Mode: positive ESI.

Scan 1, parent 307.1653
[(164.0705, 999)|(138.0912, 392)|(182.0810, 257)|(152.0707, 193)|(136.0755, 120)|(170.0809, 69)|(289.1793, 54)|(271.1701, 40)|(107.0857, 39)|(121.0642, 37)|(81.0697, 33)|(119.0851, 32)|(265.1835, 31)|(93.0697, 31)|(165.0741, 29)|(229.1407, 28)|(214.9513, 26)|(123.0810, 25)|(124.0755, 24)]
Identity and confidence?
Composition C16H23N2O4+; not identified further. Estimated probability 0.99. It comes off at 3.0 min.
Assigned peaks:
136.0755 = C8H10NO+ (C8H13NO3 lost)
138.0912 = C8H12NO+ (C8H11NO3 lost)
152.0707 = C8H10NO2+ (C8H13NO2 lost)
164.0705 = C9H10NO2+ (C7H13NO2 lost)
170.0809 = C8H12NO3+ (C8H11NO lost)
182.0810 = C9H12NO3+ (C7H11NO lost)

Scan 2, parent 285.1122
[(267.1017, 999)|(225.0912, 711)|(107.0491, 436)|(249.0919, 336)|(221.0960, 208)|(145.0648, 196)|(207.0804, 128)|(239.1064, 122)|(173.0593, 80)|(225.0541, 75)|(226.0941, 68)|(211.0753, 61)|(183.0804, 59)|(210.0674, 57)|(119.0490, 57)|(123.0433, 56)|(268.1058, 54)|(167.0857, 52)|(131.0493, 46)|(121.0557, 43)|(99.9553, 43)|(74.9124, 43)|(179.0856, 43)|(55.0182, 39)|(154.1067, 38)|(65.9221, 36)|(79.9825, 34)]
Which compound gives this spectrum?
Composition C17H17O4+; not identified further. Estimated probability 1.00. It comes off at 3.0 min.
Assigned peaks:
107.0491 = C7H7O+ (C10H10O3 lost)
119.0490 = C8H7O+ (C9H10O3 lost)
123.0433 = C7H7O2+ (C10H10O2 lost)
131.0493 = C9H7O+ (C8H10O3 lost)
145.0648 = C10H9O+ (C7H8O3 lost)
167.0857 = C13H11+ (C4H6O4 lost)
173.0593 = C11H9O2+ (C6H8O2 lost)
179.0856 = C14H11+ (C3H6O4 lost)
183.0804 = C13H11O+ (C4H6O3 lost)
207.0804 = C15H11O+ (C2H6O3 lost)
211.0753 = C14H11O2+ (C3H6O2 lost)
221.0960 = C16H13O+ (CH2O2 + H2O lost)
225.0541 = C14H9O3+ (C3H8O lost)
225.0912 = C15H13O2+ (C2H4O2 lost)
239.1064 = C16H15O2+ (CH2O2 lost)
249.0919 = C17H13O2+ (2 H2O lost)
267.1017 = C17H15O3+ (H2O lost)

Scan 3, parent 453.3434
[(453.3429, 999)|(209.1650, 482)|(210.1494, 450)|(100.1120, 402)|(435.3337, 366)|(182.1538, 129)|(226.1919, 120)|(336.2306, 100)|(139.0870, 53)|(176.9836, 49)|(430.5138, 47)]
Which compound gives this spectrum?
Composition C24H45N4O4+; not identified further. Estimated probability 1.00. It comes off at 3.0 min.
Assigned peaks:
100.1120 = C6H14N+
139.0870 = C7H11N2O+
182.1538 = C11H20NO+
209.1650 = C12H21N2O+
210.1494 = C12H20NO2+
226.1919 = C12H24N3O+
435.3337 = C24H43N4O3+ (H2O lost)
453.3429 = C24H45N4O4+ (precursor)

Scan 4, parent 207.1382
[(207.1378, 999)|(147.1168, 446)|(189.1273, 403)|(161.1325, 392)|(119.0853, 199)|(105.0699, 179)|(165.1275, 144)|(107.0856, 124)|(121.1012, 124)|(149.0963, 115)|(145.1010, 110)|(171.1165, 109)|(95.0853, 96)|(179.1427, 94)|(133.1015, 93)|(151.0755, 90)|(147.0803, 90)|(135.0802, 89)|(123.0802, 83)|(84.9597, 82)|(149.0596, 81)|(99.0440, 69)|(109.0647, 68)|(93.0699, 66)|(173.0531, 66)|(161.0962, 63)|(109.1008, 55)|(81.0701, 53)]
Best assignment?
Composition C13H19O2+; not identified further. Estimated probability 1.00. It comes off at 3.1 min.
Assigned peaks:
81.0701 = C6H9+ (C7H10O2 lost)
93.0699 = C7H9+ (C6H10O2 lost)
95.0853 = C7H11+ (C6H8O2 lost)
99.0440 = C5H7O2+ (C8H12 lost)
105.0699 = C8H9+ (C5H10O2 lost)
107.0856 = C8H11+ (C5H8O2 lost)
109.0647 = C7H9O+ (C6H10O lost)
109.1008 = C8H13+ (C5H6O2 lost)
119.0853 = C9H11+ (C4H8O2 lost)
121.1012 = C9H13+ (C4H6O2 lost)
123.0802 = C8H11O+ (C5H8O lost)
133.1015 = C10H13+ (C3H6O2 lost)
135.0802 = C9H11O+ (C4H8O lost)
145.1010 = C11H13+ (C2H6O2 lost)
147.0803 = C10H11O+ (C3H8O lost)
147.1168 = C11H15+ (C2H4O2 lost)
149.0596 = C9H9O2+ (C4H10 lost)
149.0963 = C10H13O+ (C3H6O lost)
151.0755 = C9H11O2+ (C4H8 lost)
161.0962 = C11H13O+ (C2H6O lost)
161.1325 = C12H17+ (CH2O2 lost)
165.1275 = C11H17O+ (C2H2O lost)
171.1165 = C13H15+ (2 H2O lost)
179.1427 = C12H19O+ (CO lost)
189.1273 = C13H17O+ (H2O lost)
207.1378 = C13H19O2+ (precursor)

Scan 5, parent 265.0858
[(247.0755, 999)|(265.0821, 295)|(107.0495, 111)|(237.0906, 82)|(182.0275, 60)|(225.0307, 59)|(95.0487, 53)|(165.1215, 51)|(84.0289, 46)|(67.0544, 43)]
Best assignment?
Composition C17H13O3+; not identified further. Estimated probability 0.99. It comes off at 3.1 min.
Assigned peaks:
67.0544 = C5H7+ (C12H6O3 lost)
95.0487 = C6H7O+ (C11H6O2 lost)
107.0495 = C7H7O+ (C10H6O2 lost)
237.0906 = C16H13O2+ (CO lost)
247.0755 = C17H11O2+ (H2O lost)

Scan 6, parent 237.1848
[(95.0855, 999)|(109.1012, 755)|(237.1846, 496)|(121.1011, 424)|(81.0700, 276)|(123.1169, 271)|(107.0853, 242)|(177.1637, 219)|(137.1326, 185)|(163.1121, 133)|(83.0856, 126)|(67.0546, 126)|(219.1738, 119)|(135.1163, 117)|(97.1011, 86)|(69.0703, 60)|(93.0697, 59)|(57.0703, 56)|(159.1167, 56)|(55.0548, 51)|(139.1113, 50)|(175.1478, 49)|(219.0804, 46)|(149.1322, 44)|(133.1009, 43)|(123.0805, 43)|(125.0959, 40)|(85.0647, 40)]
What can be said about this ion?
Composition C15H25O2+; not identified further. Estimated probability 1.00. It comes off at 3.1 min.
Assigned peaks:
55.0548 = C4H7+ (C11H18O2 lost)
57.0703 = C4H9+ (C11H16O2 lost)
67.0546 = C5H7+ (C10H18O2 lost)
69.0703 = C5H9+ (C10H16O2 lost)
81.0700 = C6H9+ (C9H16O2 lost)
83.0856 = C6H11+ (C9H14O2 lost)
93.0697 = C7H9+ (C8H16O2 lost)
95.0855 = C7H11+ (C8H14O2 lost)
97.1011 = C7H13+ (C8H12O2 lost)
107.0853 = C8H11+ (C7H14O2 lost)
109.1012 = C8H13+ (C7H12O2 lost)
121.1011 = C9H13+ (C6H12O2 lost)
123.0805 = C8H11O+ (C7H14O lost)
123.1169 = C9H15+ (C6H10O2 lost)
125.0959 = C8H13O+ (C7H12O lost)
133.1009 = C10H13+ (C5H12O2 lost)
135.1163 = C10H15+ (C5H10O2 lost)
137.1326 = C10H17+ (C5H8O2 lost)
139.1113 = C9H15O+ (C6H10O lost)
149.1322 = C11H17+ (C4H8O2 lost)
159.1167 = C12H15+ (C3H10O2 lost)
163.1121 = C11H15O+ (C4H10O lost)
175.1478 = C13H19+ (C2H6O2 lost)
177.1637 = C13H21+ (C2H4O2 lost)
219.1738 = C15H23O+ (H2O lost)
237.1846 = C15H25O2+ (precursor)

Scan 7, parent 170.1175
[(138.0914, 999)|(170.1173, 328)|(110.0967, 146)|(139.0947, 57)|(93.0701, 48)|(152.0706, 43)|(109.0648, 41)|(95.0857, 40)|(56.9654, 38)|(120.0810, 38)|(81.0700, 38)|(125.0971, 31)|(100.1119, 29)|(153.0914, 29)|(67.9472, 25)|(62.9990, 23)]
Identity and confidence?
Composition C9H16NO2+; not identified further. Estimated probability 1.00. It comes off at 3.0 min.
Assigned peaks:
93.0701 = C7H9+ (C2H7NO2 lost)
95.0857 = C7H11+ (C2H5NO2 lost)
109.0648 = C7H9O+ (C2H7NO lost)
110.0967 = C7H12N+ (C2H4O2 lost)
138.0914 = C8H12NO+ (CH4O lost)
170.1173 = C9H16NO2+ (precursor)

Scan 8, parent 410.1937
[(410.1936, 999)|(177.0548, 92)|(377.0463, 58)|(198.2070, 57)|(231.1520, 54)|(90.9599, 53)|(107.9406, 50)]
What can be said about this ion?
Unknown. It comes off at 3.1 min.

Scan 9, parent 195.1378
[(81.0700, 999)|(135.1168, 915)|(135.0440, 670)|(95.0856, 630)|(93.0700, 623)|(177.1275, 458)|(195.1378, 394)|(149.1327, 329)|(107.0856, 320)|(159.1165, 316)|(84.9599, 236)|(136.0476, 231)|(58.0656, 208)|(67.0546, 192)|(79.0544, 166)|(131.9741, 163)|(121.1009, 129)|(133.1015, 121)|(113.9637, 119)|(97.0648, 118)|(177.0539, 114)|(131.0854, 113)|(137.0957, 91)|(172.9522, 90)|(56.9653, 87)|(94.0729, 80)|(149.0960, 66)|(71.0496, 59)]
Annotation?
C12H19O2+; most likely C12H18O2 as [M+H]+. No structure assigned. Estimated probability 0.92. It comes off at 3.1 min.
Assigned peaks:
67.0546 = C5H7+ (C7H12O2 lost)
71.0496 = C4H7O+ (C8H12O lost)
79.0544 = C6H7+ (C6H12O2 lost)
81.0700 = C6H9+ (C6H10O2 lost)
93.0700 = C7H9+ (C5H10O2 lost)
95.0856 = C7H11+ (C5H8O2 lost)
97.0648 = C6H9O+ (C6H10O lost)
107.0856 = C8H11+ (C4H8O2 lost)
121.1009 = C9H13+ (C3H6O2 lost)
131.0854 = C10H11+ (C2H8O2 lost)
133.1015 = C10H13+ (C2H6O2 lost)
135.1168 = C10H15+ (C2H4O2 lost)
137.0957 = C9H13O+ (C3H6O lost)
149.0960 = C10H13O+ (C2H6O lost)
149.1327 = C11H17+ (CH2O2 lost)
159.1165 = C12H15+ (2 H2O lost)
177.1275 = C12H17O+ (H2O lost)
195.1378 = C12H19O2+ (precursor)

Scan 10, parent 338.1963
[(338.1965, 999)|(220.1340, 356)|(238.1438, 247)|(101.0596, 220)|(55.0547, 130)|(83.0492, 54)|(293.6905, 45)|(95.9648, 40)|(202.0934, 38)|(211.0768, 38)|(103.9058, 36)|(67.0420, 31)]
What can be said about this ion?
Composition C18H28NO5+; not identified further. Estimated probability 0.99. It comes off at 3.0 min.
Assigned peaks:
55.0547 = C4H7+
83.0492 = C5H7O+
101.0596 = C5H9O2+
220.1340 = C13H18NO2+ (C5H10O3 lost)
238.1438 = C13H20NO3+ (C5H8O2 lost)
338.1965 = C18H28NO5+ (precursor)
Chance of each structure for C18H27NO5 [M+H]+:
Neosarranicine, CC=C(C)C(=O)OC1CCN2CCC(COC(=O)C(=CC)CO)C12: 0.11
3,6-tigloyloxy-7-hydroxytropane, CC=C(C)C(=O)OC1CC2C(O)C(OC(=O)C(C)=CC)C(C1)N2C: 0.06
none of these: 0.83

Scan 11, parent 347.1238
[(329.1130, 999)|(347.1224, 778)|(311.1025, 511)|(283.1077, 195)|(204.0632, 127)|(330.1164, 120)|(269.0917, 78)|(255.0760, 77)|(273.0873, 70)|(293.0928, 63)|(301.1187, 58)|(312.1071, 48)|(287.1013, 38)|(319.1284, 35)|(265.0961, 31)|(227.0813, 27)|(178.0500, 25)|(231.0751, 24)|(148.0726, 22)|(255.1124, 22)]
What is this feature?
C17H19N2O6+; most likely C17H18N2O6 as [M+H]+. No structure assigned. Estimated probability 0.90. It comes off at 3.1 min.
Assigned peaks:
255.0760 = C14H11N2O3+ (C3H8O3 lost)
269.0917 = C15H13N2O3+ (C2H6O3 lost)
273.0873 = C14H13N2O4+ (C3H6O2 lost)
283.1077 = C16H15N2O3+ (CH2O2 + H2O lost)
293.0928 = C17H13N2O3+ (3 H2O lost)
301.1187 = C16H17N2O4+ (CH2O2 lost)
311.1025 = C17H15N2O4+ (2 H2O lost)
329.1130 = C17H17N2O5+ (H2O lost)
347.1224 = C17H19N2O6+ (precursor)
Chance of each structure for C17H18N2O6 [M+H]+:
O=Cc1cc(CCC(=O)O)c(Cc2[nH]c(C=O)cc2CCC(=O)O)[nH]1: 0.21
none of these: 0.79

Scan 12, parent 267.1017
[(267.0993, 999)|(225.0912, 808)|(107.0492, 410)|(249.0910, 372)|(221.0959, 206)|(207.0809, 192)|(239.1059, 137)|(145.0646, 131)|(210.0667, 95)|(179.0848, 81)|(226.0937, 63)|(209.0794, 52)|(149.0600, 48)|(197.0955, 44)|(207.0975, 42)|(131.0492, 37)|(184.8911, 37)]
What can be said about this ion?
Unknown. It comes off at 3.0 min.

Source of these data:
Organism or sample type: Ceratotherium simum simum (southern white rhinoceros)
Acquired on: Q Exactive
Extract: methanol-water (1:1)
Health: healthy
Sex: female
Method: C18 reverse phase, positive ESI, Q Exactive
Material: feces
Setting: zoo
Latitude and longitude as deposited: 32.88 N, 117.23 W
Title: SD Zoo - Rhino fecal samples 2019
